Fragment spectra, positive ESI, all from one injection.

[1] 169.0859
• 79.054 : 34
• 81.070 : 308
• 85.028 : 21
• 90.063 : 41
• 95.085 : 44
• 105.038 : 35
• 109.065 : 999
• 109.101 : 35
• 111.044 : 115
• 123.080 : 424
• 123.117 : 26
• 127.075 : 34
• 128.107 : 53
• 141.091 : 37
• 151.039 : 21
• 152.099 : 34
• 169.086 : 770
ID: Ion C9H13O3+, likely [M+H]+ of C9H12O3; structure open. Retention 6.5 min.
Fragment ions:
  81.070 = C6H9+ (loss of C3H4O3)
  95.085 = C7H11+ (loss of C2H2O3)
  109.065 = C7H9O+ (loss of C2H4O2)
  111.044 = C6H7O2+ (loss of C3H6O)
  123.080 = C8H11O+ (loss of CH2O2)
  169.086 = C9H13O3+ (precursor)
Possible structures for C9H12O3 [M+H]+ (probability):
  3-methyl-2-(3-oxobutyl)-2H-furan-5-one, CC(=O)CCC1OC(=O)C=C1C: 0.22
  3,5-dimethyl-5-(2-oxopropyl)furan-2-one, CC(=O)CC1(C)C=C(C)C(=O)O1: 0.10
  CC(=O)CCC1=C(C)COC1=O (in silico): 0.05
  something else: 0.63

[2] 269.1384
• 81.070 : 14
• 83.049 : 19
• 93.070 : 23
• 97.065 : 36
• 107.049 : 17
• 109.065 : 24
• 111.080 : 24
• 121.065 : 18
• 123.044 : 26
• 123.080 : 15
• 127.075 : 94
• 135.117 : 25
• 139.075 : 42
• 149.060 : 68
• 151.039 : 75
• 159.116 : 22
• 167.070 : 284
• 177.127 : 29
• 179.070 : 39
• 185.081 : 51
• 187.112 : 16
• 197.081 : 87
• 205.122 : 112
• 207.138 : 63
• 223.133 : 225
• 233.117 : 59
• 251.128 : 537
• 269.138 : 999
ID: Composition C14H21O5+; not identified further. Retention 6.6 min.
Fragment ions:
  93.070 = C7H9+ (loss of C7H12O5)
  97.065 = C6H9O+ (loss of C8H12O4)
  109.065 = C7H9O+ (loss of C7H12O4)
  111.080 = C7H11O+ (loss of C7H10O4)
  123.044 = C7H7O2+ (loss of C7H14O3)
  127.075 = C7H11O2+ (loss of C7H10O3)
  135.117 = C10H15+ (loss of C4H6O5)
  139.075 = C8H11O2+ (loss of C6H10O3)
  149.060 = C9H9O2+ (loss of C5H12O3)
  151.039 = C8H7O3+ (loss of C6H14O2)
  159.116 = C12H15+ (loss of C2H6O5)
  167.070 = C9H11O3+ (loss of C5H10O2)
  177.127 = C12H17O+ (loss of C2H4O4)
  179.070 = C10H11O3+ (loss of C4H10O2)
  185.081 = C9H13O4+ (loss of C5H8O)
  197.081 = C10H13O4+ (loss of C4H8O)
  205.122 = C13H17O2+ (loss of CH2O2 + H2O)
  207.138 = C13H19O2+ (loss of CH2O3)
  223.133 = C13H19O3+ (loss of CH2O2)
  233.117 = C14H17O3+ (loss of 2 H2O)
  251.128 = C14H19O4+ (loss of H2O)
  269.138 = C14H21O5+ (precursor)

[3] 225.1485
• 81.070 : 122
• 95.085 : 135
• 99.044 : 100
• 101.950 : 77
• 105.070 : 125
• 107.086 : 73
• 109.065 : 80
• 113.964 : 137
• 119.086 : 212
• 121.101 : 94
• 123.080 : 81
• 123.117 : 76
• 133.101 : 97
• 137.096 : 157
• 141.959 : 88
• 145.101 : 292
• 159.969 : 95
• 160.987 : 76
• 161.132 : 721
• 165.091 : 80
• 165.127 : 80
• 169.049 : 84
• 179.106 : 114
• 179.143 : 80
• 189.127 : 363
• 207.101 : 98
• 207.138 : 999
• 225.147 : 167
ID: Ion C13H21O3+, likely [M+H]+ of C13H20O3; structure open. Retention 6.6 min.
Fragment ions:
  81.070 = C6H9+ (loss of C7H12O3)
  95.085 = C7H11+ (loss of C6H10O3)
  99.044 = C5H7O2+ (loss of C8H14O)
  105.070 = C8H9+ (loss of C5H12O3)
  107.086 = C8H11+ (loss of C5H10O3)
  109.065 = C7H9O+ (loss of C6H12O2)
  119.086 = C9H11+ (loss of C4H10O3)
  121.101 = C9H13+ (loss of C4H8O3)
  123.080 = C8H11O+ (loss of C5H10O2)
  123.117 = C9H15+ (loss of C4H6O3)
  133.101 = C10H13+ (loss of C3H8O3)
  137.096 = C9H13O+ (loss of C4H8O2)
  145.101 = C11H13+ (loss of C2H8O3)
  161.132 = C12H17+ (loss of CH2O2 + H2O)
  165.091 = C10H13O2+ (loss of C3H8O)
  165.127 = C11H17O+ (loss of C2H4O2)
  179.106 = C11H15O2+ (loss of C2H6O)
  179.143 = C12H19O+ (loss of CH2O2)
  189.127 = C13H17O+ (loss of 2 H2O)
  207.138 = C13H19O2+ (loss of H2O)
  225.147 = C13H21O3+ (precursor)

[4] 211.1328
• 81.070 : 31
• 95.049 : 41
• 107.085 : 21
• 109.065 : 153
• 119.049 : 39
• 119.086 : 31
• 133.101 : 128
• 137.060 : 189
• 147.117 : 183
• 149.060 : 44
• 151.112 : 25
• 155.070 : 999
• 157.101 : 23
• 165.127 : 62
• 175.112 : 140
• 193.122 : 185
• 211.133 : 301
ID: Ion C12H19O3+, likely [M+H]+ of C12H18O3; structure open. Retention 6.6 min.
Fragment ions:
  95.049 = C6H7O+ (loss of C6H12O2)
  109.065 = C7H9O+ (loss of C5H10O2)
  133.101 = C10H13+ (loss of C2H6O3)
  137.060 = C8H9O2+ (loss of C4H10O)
  147.117 = C11H15+ (loss of CH2O2 + H2O)
  149.060 = C9H9O2+ (loss of C3H10O)
  155.070 = C8H11O3+ (loss of C4H8)
  165.127 = C11H17O+ (loss of CH2O2)
  175.112 = C12H15O+ (loss of 2 H2O)
  193.122 = C12H17O2+ (loss of H2O)
  211.133 = C12H19O3+ (precursor)

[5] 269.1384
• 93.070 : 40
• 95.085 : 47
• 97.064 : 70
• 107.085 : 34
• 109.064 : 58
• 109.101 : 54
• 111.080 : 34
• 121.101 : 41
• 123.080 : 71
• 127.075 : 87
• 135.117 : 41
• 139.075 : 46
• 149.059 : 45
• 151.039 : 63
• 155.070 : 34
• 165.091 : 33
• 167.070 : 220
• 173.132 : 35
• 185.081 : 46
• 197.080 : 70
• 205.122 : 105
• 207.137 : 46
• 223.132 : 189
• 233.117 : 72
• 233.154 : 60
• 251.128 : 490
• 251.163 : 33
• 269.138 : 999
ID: Composition C14H21O5+; not identified further. Retention 6.6 min.
Fragment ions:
  93.070 = C7H9+ (loss of C7H12O5)
  95.085 = C7H11+ (loss of C7H10O5)
  97.064 = C6H9O+ (loss of C8H12O4)
  107.085 = C8H11+ (loss of C6H10O5)
  109.064 = C7H9O+ (loss of C7H12O4)
  109.101 = C8H13+ (loss of C6H8O5)
  111.080 = C7H11O+ (loss of C7H10O4)
  121.101 = C9H13+ (loss of C5H8O5)
  123.080 = C8H11O+ (loss of C6H10O4)
  127.075 = C7H11O2+ (loss of C7H10O3)
  135.117 = C10H15+ (loss of C4H6O5)
  139.075 = C8H11O2+ (loss of C6H10O3)
  149.059 = C9H9O2+ (loss of C5H12O3)
  151.039 = C8H7O3+ (loss of C6H14O2)
  155.070 = C8H11O3+ (loss of C6H10O2)
  165.091 = C10H13O2+ (loss of C4H8O3)
  167.070 = C9H11O3+ (loss of C5H10O2)
  173.132 = C13H17+ (loss of CH4O5)
  185.081 = C9H13O4+ (loss of C5H8O)
  197.080 = C10H13O4+ (loss of C4H8O)
  205.122 = C13H17O2+ (loss of CH2O2 + H2O)
  207.137 = C13H19O2+ (loss of CH2O3)
  223.132 = C13H19O3+ (loss of CH2O2)
  233.117 = C14H17O3+ (loss of 2 H2O)
  251.128 = C14H19O4+ (loss of H2O)
  269.138 = C14H21O5+ (precursor)

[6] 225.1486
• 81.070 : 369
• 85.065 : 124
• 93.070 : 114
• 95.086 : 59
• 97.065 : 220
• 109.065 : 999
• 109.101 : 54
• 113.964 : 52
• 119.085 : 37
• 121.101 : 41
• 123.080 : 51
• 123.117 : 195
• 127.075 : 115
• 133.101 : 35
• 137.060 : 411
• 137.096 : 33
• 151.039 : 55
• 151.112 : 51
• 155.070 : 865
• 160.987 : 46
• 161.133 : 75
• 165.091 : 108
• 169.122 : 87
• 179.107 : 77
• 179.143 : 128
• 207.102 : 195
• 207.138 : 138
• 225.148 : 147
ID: Composition C13H21O3+; not identified further. Retention 6.7 min.
Fragment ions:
  81.070 = C6H9+ (loss of C7H12O3)
  85.065 = C5H9O+ (loss of C8H12O2)
  93.070 = C7H9+ (loss of C6H12O3)
  95.086 = C7H11+ (loss of C6H10O3)
  97.065 = C6H9O+ (loss of C7H12O2)
  109.065 = C7H9O+ (loss of C6H12O2)
  109.101 = C8H13+ (loss of C5H8O3)
  121.101 = C9H13+ (loss of C4H8O3)
  123.080 = C8H11O+ (loss of C5H10O2)
  123.117 = C9H15+ (loss of C4H6O3)
  127.075 = C7H11O2+ (loss of C6H10O)
  137.060 = C8H9O2+ (loss of C5H12O)
  151.112 = C10H15O+ (loss of C3H6O2)
  155.070 = C8H11O3+ (loss of C5H10)
  161.133 = C12H17+ (loss of CH2O2 + H2O)
  165.091 = C10H13O2+ (loss of C3H8O)
  169.122 = C10H17O2+ (loss of C3H4O)
  179.107 = C11H15O2+ (loss of C2H6O)
  179.143 = C12H19O+ (loss of CH2O2)
  207.138 = C13H19O2+ (loss of H2O)
  225.148 = C13H21O3+ (precursor)

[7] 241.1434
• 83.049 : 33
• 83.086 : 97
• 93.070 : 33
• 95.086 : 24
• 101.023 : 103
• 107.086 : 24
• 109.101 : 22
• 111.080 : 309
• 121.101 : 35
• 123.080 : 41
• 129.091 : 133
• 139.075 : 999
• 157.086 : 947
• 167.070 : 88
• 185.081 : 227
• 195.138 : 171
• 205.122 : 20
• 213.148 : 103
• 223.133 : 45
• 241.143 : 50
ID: Composition C13H21O4+; not identified further. Retention 6.8 min.
Fragment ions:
  83.086 = C6H11+ (loss of C7H10O4)
  101.023 = C4H5O3+ (loss of C9H16O)
  111.080 = C7H11O+ (loss of C6H10O3)
  123.080 = C8H11O+ (loss of C5H10O3)
  129.091 = C7H13O2+ (loss of C6H8O2)
  139.075 = C8H11O2+ (loss of C5H10O2)
  157.086 = C8H13O3+ (loss of C5H8O)
  167.070 = C9H11O3+ (loss of C4H10O)
  185.081 = C9H13O4+ (loss of C4H8)
  195.138 = C12H19O2+ (loss of CH2O2)
  213.148 = C12H21O3+ (loss of CO)
  223.133 = C13H19O3+ (loss of H2O)
  241.143 = C13H21O4+ (precursor)

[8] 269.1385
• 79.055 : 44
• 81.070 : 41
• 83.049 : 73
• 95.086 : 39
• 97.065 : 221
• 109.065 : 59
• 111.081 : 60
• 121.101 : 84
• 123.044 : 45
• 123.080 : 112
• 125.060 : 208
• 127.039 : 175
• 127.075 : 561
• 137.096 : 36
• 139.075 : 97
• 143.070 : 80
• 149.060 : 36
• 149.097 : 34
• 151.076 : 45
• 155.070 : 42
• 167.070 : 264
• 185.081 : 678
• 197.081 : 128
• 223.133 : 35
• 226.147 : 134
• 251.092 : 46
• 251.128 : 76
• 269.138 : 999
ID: Composition C14H21O5+; not identified further. Retention 6.8 min.
Fragment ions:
  79.055 = C6H7+ (loss of C8H14O5)
  81.070 = C6H9+ (loss of C8H12O5)
  83.049 = C5H7O+ (loss of C9H14O4)
  95.086 = C7H11+ (loss of C7H10O5)
  97.065 = C6H9O+ (loss of C8H12O4)
  109.065 = C7H9O+ (loss of C7H12O4)
  111.081 = C7H11O+ (loss of C7H10O4)
  121.101 = C9H13+ (loss of C5H8O5)
  123.044 = C7H7O2+ (loss of C7H14O3)
  123.080 = C8H11O+ (loss of C6H10O4)
  125.060 = C7H9O2+ (loss of C7H12O3)
  127.039 = C6H7O3+ (loss of C8H14O2)
  127.075 = C7H11O2+ (loss of C7H10O3)
  137.096 = C9H13O+ (loss of C5H8O4)
  139.075 = C8H11O2+ (loss of C6H10O3)
  143.070 = C7H11O3+ (loss of C7H10O2)
  149.060 = C9H9O2+ (loss of C5H12O3)
  149.097 = C10H13O+ (loss of C4H8O4)
  151.076 = C9H11O2+ (loss of C5H10O3)
  155.070 = C8H11O3+ (loss of C6H10O2)
  167.070 = C9H11O3+ (loss of C5H10O2)
  185.081 = C9H13O4+ (loss of C5H8O)
  197.081 = C10H13O4+ (loss of C4H8O)
  223.133 = C13H19O3+ (loss of CH2O2)
  251.128 = C14H19O4+ (loss of H2O)
  269.138 = C14H21O5+ (precursor)

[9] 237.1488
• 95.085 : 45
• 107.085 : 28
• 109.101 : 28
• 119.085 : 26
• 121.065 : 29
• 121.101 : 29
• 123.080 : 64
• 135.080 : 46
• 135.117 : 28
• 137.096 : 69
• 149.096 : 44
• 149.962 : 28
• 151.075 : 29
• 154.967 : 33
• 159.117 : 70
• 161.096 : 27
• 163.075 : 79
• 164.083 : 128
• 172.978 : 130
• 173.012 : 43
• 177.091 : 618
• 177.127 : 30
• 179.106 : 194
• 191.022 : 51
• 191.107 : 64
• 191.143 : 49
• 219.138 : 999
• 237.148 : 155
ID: Composition C14H21O3+; not identified further. Retention 6.8 min.
Fragment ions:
  95.085 = C7H11+ (loss of C7H10O3)
  123.080 = C8H11O+ (loss of C6H10O2)
  135.080 = C9H11O+ (loss of C5H10O2)
  137.096 = C9H13O+ (loss of C5H8O2)
  149.096 = C10H13O+ (loss of C4H8O2)
  159.117 = C12H15+ (loss of C2H6O3)
  163.075 = C10H11O2+ (loss of C4H10O)
  164.083 = C10H12O2+•
  177.091 = C11H13O2+ (loss of C3H8O)
  179.106 = C11H15O2+ (loss of C3H6O)
  191.107 = C12H15O2+ (loss of C2H6O)
  191.143 = C13H19O+ (loss of CH2O2)
  219.138 = C14H19O2+ (loss of H2O)
  237.148 = C14H21O3+ (precursor)

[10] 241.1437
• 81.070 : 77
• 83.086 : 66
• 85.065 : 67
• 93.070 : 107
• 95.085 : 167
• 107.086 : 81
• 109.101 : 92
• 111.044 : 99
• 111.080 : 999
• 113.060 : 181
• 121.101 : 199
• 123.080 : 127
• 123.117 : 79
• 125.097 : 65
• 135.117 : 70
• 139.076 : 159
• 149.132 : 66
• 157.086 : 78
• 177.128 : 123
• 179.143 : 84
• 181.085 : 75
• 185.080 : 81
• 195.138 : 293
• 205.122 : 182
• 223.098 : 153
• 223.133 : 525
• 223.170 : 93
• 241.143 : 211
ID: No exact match. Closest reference: 2-((1S)-1-Hydroxypentyl)-4-methoxy-2,3-dihydropyran-6-one, CCCCC(O)C1CC(OC)=CC(=O)O1 ([M+H]+ 215.1278), shifted by +26.0157 (+C2H2). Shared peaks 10, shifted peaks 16. Likely C13H20O4, observed as [M+H]+. The formula is firmer than the structure. Retention 6.9 min.
Fragment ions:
  81.070 = C6H9+ (loss of C7H12O4)
  83.086 = C6H11+ (loss of C7H10O4)
  85.065 = C5H9O+ (loss of C8H12O3)
  93.070 = C7H9+ (loss of C6H12O4)
  95.085 = C7H11+ (loss of C6H10O4)
  107.086 = C8H11+ (loss of C5H10O4)
  109.101 = C8H13+ (loss of C5H8O4)
  111.044 = C6H7O2+ (loss of C7H14O2)
  111.080 = C7H11O+ (loss of C6H10O3)
  113.060 = C6H9O2+ (loss of C7H12O2)
  121.101 = C9H13+ (loss of C4H8O4)
  123.080 = C8H11O+ (loss of C5H10O3)
  123.117 = C9H15+ (loss of C4H6O4)
  125.097 = C8H13O+ (loss of C5H8O3)
  135.117 = C10H15+ (loss of C3H6O4)
  139.076 = C8H11O2+ (loss of C5H10O2)
  177.128 = C12H17O+ (loss of CH2O2 + H2O)
  179.143 = C12H19O+ (loss of CH2O3)
  195.138 = C12H19O2+ (loss of CH2O2)
  205.122 = C13H17O2+ (loss of 2 H2O)
  223.133 = C13H19O3+ (loss of H2O)
  241.143 = C13H21O4+ (precursor)

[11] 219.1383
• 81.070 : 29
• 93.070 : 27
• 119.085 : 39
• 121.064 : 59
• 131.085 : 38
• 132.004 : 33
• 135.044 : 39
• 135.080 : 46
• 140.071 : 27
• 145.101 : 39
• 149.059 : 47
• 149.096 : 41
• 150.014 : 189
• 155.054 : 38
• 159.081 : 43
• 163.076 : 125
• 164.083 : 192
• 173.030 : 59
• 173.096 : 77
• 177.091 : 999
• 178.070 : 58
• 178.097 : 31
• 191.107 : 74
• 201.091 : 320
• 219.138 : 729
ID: Composition C14H19O2+; not identified further. Retention 6.9 min.
Fragment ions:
  121.064 = C8H9O+ (loss of C6H10O)
  135.080 = C9H11O+ (loss of C5H8O)
  149.059 = C9H9O2+ (loss of C5H10)
  149.096 = C10H13O+ (loss of C4H6O)
  159.081 = C11H11O+ (loss of C3H8O)
  164.083 = C10H12O2+•
  173.096 = C12H13O+ (loss of C2H6O)
  177.091 = C11H13O2+ (loss of C3H6)
  191.107 = C12H15O2+ (loss of C2H4)
  219.138 = C14H19O2+ (precursor)
Possible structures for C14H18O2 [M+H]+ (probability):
  2,2,7,7-tetramethyl-3,6-dihydrofuro[3,2-g][1]benzofuran, CC1(C)Cc2ccc3c(c2O1)OC(C)(C)C3: 0.09
  3,8-dimethyl-2,3,4,7,8,9-hexahydropyrano[2,3-g]chromene, CC1COc2cc3c(cc2C1)OCC(C)C3: 0.05
  2,2-dimethyl-7-(2-methylprop-2-enoxy)-3H-1-benzofuran, C=C(C)COc1cccc2c1OC(C)(C)C2: 0.04
  something else: 0.82

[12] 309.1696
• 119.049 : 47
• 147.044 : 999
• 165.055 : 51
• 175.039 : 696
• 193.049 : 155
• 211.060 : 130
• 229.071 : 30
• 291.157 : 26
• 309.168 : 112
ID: Composition C17H25O5+; not identified further. Retention 6.9 min.
Fragment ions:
  119.049 = C8H7O+ (loss of C9H18O4)
  147.044 = C9H7O2+ (loss of C8H18O3)
  165.055 = C9H9O3+ (loss of C8H16O2)
  193.049 = C10H9O4+ (loss of C7H16O)
  211.060 = C10H11O5+ (loss of C7H14)
  309.168 = C17H25O5+ (precursor)
Possible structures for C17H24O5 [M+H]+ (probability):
  hexyl (E)-3-(4-hydroxy-3,5-dimethoxyphenyl)prop-2-enoate, CCCCCCOC(=O)C=Cc1cc(OC)c(O)c(OC)c1: 0.10
  CC(C)COc1ccc(C(=O)O)cc1CCC(=O)OC(C)C: 0.07
  diethyl 2-(2-propan-2-yloxyphenyl)butanedioate, CCOC(=O)CC(C(=O)OCC)c1ccccc1OC(C)C: 0.03
  something else: 0.80

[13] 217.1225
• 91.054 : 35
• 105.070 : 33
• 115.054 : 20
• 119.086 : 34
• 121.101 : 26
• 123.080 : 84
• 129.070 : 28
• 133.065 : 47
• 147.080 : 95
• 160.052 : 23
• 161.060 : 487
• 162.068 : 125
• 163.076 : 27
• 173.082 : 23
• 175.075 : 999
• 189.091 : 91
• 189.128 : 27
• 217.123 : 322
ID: Composition C14H17O2+; not identified further. Retention 6.9 min.
Fragment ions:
  123.080 = C8H11O+ (loss of C6H6O)
  133.065 = C9H9O+ (loss of C5H8O)
  147.080 = C10H11O+ (loss of C4H6O)
  161.060 = C10H9O2+ (loss of C4H8)
  162.068 = C10H10O2+•
  175.075 = C11H11O2+ (loss of C3H6)
  189.091 = C12H13O2+ (loss of C2H4)
  217.123 = C14H17O2+ (precursor)

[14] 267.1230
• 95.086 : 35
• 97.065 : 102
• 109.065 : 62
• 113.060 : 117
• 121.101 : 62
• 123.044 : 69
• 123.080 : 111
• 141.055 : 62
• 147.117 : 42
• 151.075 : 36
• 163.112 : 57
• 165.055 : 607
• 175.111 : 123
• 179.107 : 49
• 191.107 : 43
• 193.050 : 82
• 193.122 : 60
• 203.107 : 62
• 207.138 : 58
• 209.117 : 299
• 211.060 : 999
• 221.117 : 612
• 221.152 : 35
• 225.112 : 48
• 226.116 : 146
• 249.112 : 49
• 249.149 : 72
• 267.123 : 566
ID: Composition C14H19O5+; not identified further. Retention 7.0 min.
Fragment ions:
  97.065 = C6H9O+ (loss of C8H10O4)
  109.065 = C7H9O+ (loss of C7H10O4)
  113.060 = C6H9O2+ (loss of C8H10O3)
  121.101 = C9H13+ (loss of C5H6O5)
  123.044 = C7H7O2+ (loss of C7H12O3)
  123.080 = C8H11O+ (loss of C6H8O4)
  141.055 = C7H9O3+ (loss of C7H10O2)
  147.117 = C11H15+ (loss of C3H4O5)
  163.112 = C11H15O+ (loss of C3H4O4)
  165.055 = C9H9O3+ (loss of C5H10O2)
  175.111 = C12H15O+ (loss of C2H4O4)
  179.107 = C11H15O2+ (loss of C3H4O3)
  191.107 = C12H15O2+ (loss of C2H4O3)
  193.050 = C10H9O4+ (loss of C4H10O)
  193.122 = C12H17O2+ (loss of C2H2O3)
  203.107 = C13H15O2+ (loss of CH2O2 + H2O)
  209.117 = C12H17O3+ (loss of C2H2O2)
  211.060 = C10H11O5+ (loss of C4H8)
  221.117 = C13H17O3+ (loss of CH2O2)
  225.112 = C12H17O4+ (loss of C2H2O)
  249.112 = C14H17O4+ (loss of H2O)
  267.123 = C14H19O5+ (precursor)

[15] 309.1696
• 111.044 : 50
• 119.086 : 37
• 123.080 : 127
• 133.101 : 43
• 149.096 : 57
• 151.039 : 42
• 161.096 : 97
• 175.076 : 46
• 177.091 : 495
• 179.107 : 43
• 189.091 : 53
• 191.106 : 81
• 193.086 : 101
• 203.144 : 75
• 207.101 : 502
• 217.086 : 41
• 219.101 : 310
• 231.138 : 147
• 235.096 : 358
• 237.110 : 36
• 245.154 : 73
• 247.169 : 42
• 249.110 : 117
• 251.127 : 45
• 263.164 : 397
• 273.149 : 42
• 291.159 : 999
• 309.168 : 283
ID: Composition C17H25O5+; not identified further. Retention 7.2 min.
Fragment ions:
  111.044 = C6H7O2+ (loss of C11H18O3)
  123.080 = C8H11O+ (loss of C9H14O4)
  133.101 = C10H13+ (loss of C7H12O5)
  149.096 = C10H13O+ (loss of C7H12O4)
  151.039 = C8H7O3+ (loss of C9H18O2)
  161.096 = C11H13O+ (loss of C6H12O4)
  175.076 = C11H11O2+ (loss of C6H14O3)
  177.091 = C11H13O2+ (loss of C6H12O3)
  179.107 = C11H15O2+ (loss of C6H10O3)
  189.091 = C12H13O2+ (loss of C5H12O3)
  191.106 = C12H15O2+ (loss of C5H10O3)
  193.086 = C11H13O3+ (loss of C6H12O2)
  203.144 = C14H19O+ (loss of C3H6O4)
  207.101 = C12H15O3+ (loss of C5H10O2)
  219.101 = C13H15O3+ (loss of C4H10O2)
  231.138 = C15H19O2+ (loss of C2H6O3)
  235.096 = C13H15O4+ (loss of C4H10O)
  245.154 = C16H21O2+ (loss of CH2O2 + H2O)
  247.169 = C16H23O2+ (loss of CH2O3)
  251.127 = C14H19O4+ (loss of C3H6O)
  263.164 = C16H23O3+ (loss of CH2O2)
  273.149 = C17H21O3+ (loss of 2 H2O)
  291.159 = C17H23O4+ (loss of H2O)
  309.168 = C17H25O5+ (precursor)

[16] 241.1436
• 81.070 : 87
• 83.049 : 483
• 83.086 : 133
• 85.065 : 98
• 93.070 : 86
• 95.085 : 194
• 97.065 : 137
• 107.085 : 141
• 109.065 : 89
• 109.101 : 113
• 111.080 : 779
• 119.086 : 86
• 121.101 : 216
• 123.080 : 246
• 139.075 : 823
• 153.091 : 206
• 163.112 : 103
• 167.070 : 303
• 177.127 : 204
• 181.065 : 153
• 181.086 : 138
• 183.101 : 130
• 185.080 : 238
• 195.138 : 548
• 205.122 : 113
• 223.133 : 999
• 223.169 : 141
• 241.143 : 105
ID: Composition C13H21O4+; not identified further. Retention 7.2 min.
Fragment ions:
  81.070 = C6H9+ (loss of C7H12O4)
  83.049 = C5H7O+ (loss of C8H14O3)
  83.086 = C6H11+ (loss of C7H10O4)
  85.065 = C5H9O+ (loss of C8H12O3)
  93.070 = C7H9+ (loss of C6H12O4)
  95.085 = C7H11+ (loss of C6H10O4)
  97.065 = C6H9O+ (loss of C7H12O3)
  107.085 = C8H11+ (loss of C5H10O4)
  109.065 = C7H9O+ (loss of C6H12O3)
  109.101 = C8H13+ (loss of C5H8O4)
  111.080 = C7H11O+ (loss of C6H10O3)
  119.086 = C9H11+ (loss of C4H10O4)
  121.101 = C9H13+ (loss of C4H8O4)
  123.080 = C8H11O+ (loss of C5H10O3)
  139.075 = C8H11O2+ (loss of C5H10O2)
  153.091 = C9H13O2+ (loss of C4H8O2)
  163.112 = C11H15O+ (loss of C2H6O3)
  167.070 = C9H11O3+ (loss of C4H10O)
  177.127 = C12H17O+ (loss of CH2O2 + H2O)
  181.086 = C10H13O3+ (loss of C3H8O)
  183.101 = C10H15O3+ (loss of C3H6O)
  185.080 = C9H13O4+ (loss of C4H8)
  195.138 = C12H19O2+ (loss of CH2O2)
  205.122 = C13H17O2+ (loss of 2 H2O)
  223.133 = C13H19O3+ (loss of H2O)
  241.143 = C13H21O4+ (precursor)

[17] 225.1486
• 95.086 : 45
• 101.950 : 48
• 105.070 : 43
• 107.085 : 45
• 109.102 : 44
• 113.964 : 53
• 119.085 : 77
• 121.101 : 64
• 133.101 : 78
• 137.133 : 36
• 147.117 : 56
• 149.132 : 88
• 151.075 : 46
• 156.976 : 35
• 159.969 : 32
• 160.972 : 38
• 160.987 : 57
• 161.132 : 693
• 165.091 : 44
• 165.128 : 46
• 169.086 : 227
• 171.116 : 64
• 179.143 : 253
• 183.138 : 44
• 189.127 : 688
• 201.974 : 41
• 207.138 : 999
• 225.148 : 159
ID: Composition C13H21O3+; not identified further. Retention 7.3 min.
Fragment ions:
  95.086 = C7H11+ (loss of C6H10O3)
  105.070 = C8H9+ (loss of C5H12O3)
  107.085 = C8H11+ (loss of C5H10O3)
  109.102 = C8H13+ (loss of C5H8O3)
  119.085 = C9H11+ (loss of C4H10O3)
  121.101 = C9H13+ (loss of C4H8O3)
  133.101 = C10H13+ (loss of C3H8O3)
  147.117 = C11H15+ (loss of C2H6O3)
  149.132 = C11H17+ (loss of C2H4O3)
  151.075 = C9H11O2+ (loss of C4H10O)
  161.132 = C12H17+ (loss of CH2O2 + H2O)
  165.091 = C10H13O2+ (loss of C3H8O)
  165.128 = C11H17O+ (loss of C2H4O2)
  169.086 = C9H13O3+ (loss of C4H8)
  171.116 = C13H15+ (loss of 3 H2O)
  179.143 = C12H19O+ (loss of CH2O2)
  183.138 = C11H19O2+ (loss of C2H2O)
  189.127 = C13H17O+ (loss of 2 H2O)
  207.138 = C13H19O2+ (loss of H2O)
  225.148 = C13H21O3+ (precursor)

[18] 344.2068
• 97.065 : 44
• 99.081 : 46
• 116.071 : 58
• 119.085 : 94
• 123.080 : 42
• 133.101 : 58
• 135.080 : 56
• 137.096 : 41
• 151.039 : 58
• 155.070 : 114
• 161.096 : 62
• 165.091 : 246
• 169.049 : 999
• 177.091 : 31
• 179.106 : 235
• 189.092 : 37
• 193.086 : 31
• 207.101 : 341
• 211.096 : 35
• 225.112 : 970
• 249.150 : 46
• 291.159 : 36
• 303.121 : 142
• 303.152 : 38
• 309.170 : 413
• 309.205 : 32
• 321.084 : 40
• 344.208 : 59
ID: Ion C17H30NO6+, likely [M+NH4]+ of C17H26O6; structure open. Retention 7.3 min.
Fragment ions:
  97.065 = C6H9O+
  99.081 = C6H11O+
  119.085 = C9H11+
  123.080 = C8H11O+
  133.101 = C10H13+
  135.080 = C9H11O+
  137.096 = C9H13O+
  151.039 = C8H7O3+ (loss of C9H23NO3)
  155.070 = C8H11O3+ (loss of C9H19NO3)
  161.096 = C11H13O+ (loss of C6H17NO5)
  165.091 = C10H13O2+ (loss of C7H17NO4)
  169.049 = C8H9O4+ (loss of C9H21NO2)
  179.106 = C11H15O2+ (loss of C6H15NO4)
  225.112 = C12H17O4+ (loss of C5H13NO2)
  309.170 = C17H25O5+ (loss of H2O + NH3)
  344.208 = C17H30NO6+ (precursor)

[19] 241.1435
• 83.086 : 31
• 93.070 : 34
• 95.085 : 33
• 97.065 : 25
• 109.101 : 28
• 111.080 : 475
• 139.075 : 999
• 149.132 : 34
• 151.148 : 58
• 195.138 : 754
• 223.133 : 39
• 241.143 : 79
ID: Composition C13H21O4+; not identified further. Retention 7.4 min.
Fragment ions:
  111.080 = C7H11O+ (loss of C6H10O3)
  139.075 = C8H11O2+ (loss of C5H10O2)
  151.148 = C11H19+ (loss of C2H2O4)
  195.138 = C12H19O2+ (loss of CH2O2)
  241.143 = C13H21O4+ (precursor)

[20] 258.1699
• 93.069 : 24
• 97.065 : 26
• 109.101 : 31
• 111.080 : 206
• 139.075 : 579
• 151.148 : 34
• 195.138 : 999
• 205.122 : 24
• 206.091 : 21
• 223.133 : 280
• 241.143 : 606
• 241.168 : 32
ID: Composition C13H24NO4+; not identified further. Retention 7.4 min.
Fragment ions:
  111.080 = C7H11O+ (loss of C6H13NO3)
  139.075 = C8H11O2+ (loss of C5H13NO2)
  195.138 = C12H19O2+ (loss of CH5NO2)
  223.133 = C13H19O3+ (loss of H2O + NH3)
  241.143 = C13H21O4+ (loss of NH3)

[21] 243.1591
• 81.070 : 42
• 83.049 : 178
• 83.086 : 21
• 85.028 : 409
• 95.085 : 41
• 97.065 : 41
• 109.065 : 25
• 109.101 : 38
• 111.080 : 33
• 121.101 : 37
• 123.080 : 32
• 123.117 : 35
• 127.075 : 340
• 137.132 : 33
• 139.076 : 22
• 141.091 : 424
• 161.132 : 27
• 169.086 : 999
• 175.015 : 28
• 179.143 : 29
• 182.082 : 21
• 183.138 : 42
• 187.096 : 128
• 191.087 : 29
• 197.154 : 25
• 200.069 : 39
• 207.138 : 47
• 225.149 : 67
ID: Ion C13H23O4+, likely [M+H]+ of C13H22O4; structure open. Retention 7.4 min.
Fragment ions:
  81.070 = C6H9+ (loss of C7H14O4)
  83.049 = C5H7O+ (loss of C8H16O3)
  85.028 = C4H5O2+ (loss of C9H18O2)
  95.085 = C7H11+ (loss of C6H12O4)
  97.065 = C6H9O+ (loss of C7H14O3)
  127.075 = C7H11O2+ (loss of C6H12O2)
  141.091 = C8H13O2+ (loss of C5H10O2)
  169.086 = C9H13O3+ (loss of C4H10O)
  183.138 = C11H19O2+ (loss of C2H4O2)
  187.096 = C9H15O4+ (loss of C4H8)
  207.138 = C13H19O2+ (loss of 2 H2O)
  225.149 = C13H21O3+ (loss of H2O)

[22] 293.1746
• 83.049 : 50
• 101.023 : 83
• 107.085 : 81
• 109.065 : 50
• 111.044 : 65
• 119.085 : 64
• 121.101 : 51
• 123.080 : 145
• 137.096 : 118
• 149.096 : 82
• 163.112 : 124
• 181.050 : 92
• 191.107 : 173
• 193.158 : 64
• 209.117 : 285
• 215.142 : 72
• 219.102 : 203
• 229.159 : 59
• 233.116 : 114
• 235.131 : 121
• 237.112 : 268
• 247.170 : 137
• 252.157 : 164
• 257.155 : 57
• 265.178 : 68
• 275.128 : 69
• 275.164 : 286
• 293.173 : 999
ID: Composition C17H25O4+; not identified further. Retention 7.4 min.
Fragment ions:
  83.049 = C5H7O+
  101.023 = C4H5O3+ (loss of C13H20O)
  107.085 = C8H11+ (loss of C9H14O4)
  109.065 = C7H9O+ (loss of C10H16O3)
  111.044 = C6H7O2+ (loss of C11H18O2)
  119.085 = C9H11+ (loss of C8H14O4)
  121.101 = C9H13+ (loss of C8H12O4)
  123.080 = C8H11O+ (loss of C9H14O3)
  137.096 = C9H13O+ (loss of C8H12O3)
  149.096 = C10H13O+ (loss of C7H12O3)
  163.112 = C11H15O+ (loss of C6H10O3)
  181.050 = C9H9O4+ (loss of C8H16)
  191.107 = C12H15O2+ (loss of C5H10O2)
  193.158 = C13H21O+ (loss of C4H4O3)
  209.117 = C12H17O3+ (loss of C5H8O)
  215.142 = C15H19O+ (loss of C2H6O3)
  219.102 = C13H15O3+ (loss of C4H10O)
  229.159 = C16H21O+ (loss of CH2O2 + H2O)
  237.112 = C13H17O4+ (loss of C4H8)
  247.170 = C16H23O2+ (loss of CH2O2)
  275.164 = C17H23O3+ (loss of H2O)
  293.173 = C17H25O4+ (precursor)

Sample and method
Instrument: Q Exactive
Run details: run type: blank
Study: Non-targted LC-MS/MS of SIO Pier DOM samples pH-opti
Keywords: DOM, non-targted metabolomics, San Diego, Ocean
